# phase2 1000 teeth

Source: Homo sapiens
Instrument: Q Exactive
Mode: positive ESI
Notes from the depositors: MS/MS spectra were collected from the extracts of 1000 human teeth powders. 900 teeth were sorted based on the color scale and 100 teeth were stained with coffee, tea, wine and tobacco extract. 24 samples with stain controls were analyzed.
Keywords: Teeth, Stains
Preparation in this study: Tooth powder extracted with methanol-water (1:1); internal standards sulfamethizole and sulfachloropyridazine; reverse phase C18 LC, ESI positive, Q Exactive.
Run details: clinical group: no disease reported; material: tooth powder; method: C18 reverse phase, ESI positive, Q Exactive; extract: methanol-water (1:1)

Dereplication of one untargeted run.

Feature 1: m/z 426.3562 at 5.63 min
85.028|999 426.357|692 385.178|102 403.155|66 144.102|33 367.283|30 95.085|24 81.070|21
Ion formula C25H48NO4+; adduct and structure open. Class: Fatty Acyls. (p = 1.00).
Peaks: 85.028: C4H5O2+; 426.357: C25H48NO4+ (precursor)

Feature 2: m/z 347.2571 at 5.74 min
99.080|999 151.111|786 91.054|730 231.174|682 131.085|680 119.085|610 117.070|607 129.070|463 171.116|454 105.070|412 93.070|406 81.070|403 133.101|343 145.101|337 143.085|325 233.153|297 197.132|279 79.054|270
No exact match. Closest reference: Dehydroepiandrosterone, CC12CCC3C(CC=C4CC(O)CCC43C)C1CCC2=O ([M+H]+ 289.2162), shifted by +58.0419 (+C3H6O). Formula C22H34O3, [M+H]+. The link is tentative.
Peaks: 79.054: C6H7+; 81.070: C6H9+; 91.054: C7H7+; 93.070: C7H9+; 105.070: C8H9+; 117.070: C9H9+; 119.085: C9H11+; 129.070: C10H9+; 131.085: C10H11+; 133.101: C10H13+; 143.085: C11H11+; 145.101: C11H13+; 151.111: C10H15O+ (C12H20O2 lost); 171.116: C13H15+ (C9H20O3 lost); 231.174: C16H23O+ (C6H12O2 lost)

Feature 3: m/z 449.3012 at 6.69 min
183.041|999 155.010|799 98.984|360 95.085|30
Ion formula C23H46O6P+; adduct and structure open. Another ion of the same compound would help confirm this. (p = 0.90).
Peaks: 98.984: H4O4P+; 155.010: C3H8O5P+; 183.041: C5H12O5P+

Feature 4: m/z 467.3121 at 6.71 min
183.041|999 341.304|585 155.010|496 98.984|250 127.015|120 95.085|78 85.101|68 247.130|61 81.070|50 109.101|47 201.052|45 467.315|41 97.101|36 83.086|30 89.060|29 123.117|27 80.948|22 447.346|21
Ion C23H48O7P+, likely [M+H]+ of C23H47O7P; structure open. (p = 0.93).
Peaks: 81.070: C6H9+; 85.101: C6H13+; 95.085: C7H11+; 98.984: H4O4P+; 109.101: C8H13+; 127.015: C2H8O4P+; 155.010: C3H8O5P+; 183.041: C5H12O5P+; 201.052: C5H14O6P+; 341.304: C21H41O3+ (C2H7O4P lost); 467.315: C23H48O7P+ (precursor)
Ranked candidates for C23H47O7P [M+H]+: CCCCCCCCCCCCCCCCCC(=O)OCC(O)COP(=O)(O)OCC (in silico) 0.20; something else 0.80

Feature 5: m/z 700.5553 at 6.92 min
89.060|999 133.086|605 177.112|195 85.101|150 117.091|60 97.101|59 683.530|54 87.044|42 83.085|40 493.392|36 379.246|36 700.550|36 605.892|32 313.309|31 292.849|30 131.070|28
Ion C36H78NO11+, likely [M+NH4]+ of C36H74O11; structure open. (p = 0.96).
Peaks: 85.101: C6H13+; 87.044: C4H7O2+; 89.060: C4H9O2+; 97.101: C7H13+; 117.091: C6H13O2+; 133.086: C6H13O3+; 177.112: C8H17O4+; 683.530: C36H75O11+ (NH3 lost); 700.550: C36H78NO11+ (precursor)
Ranked candidates for C36H74O11 [M+NH4]+: CCCCCCCCCCCCCCCCOCCOCCOCCOCCOCCOCCOCCOCCOCCOCCO 0.50; something else 0.50
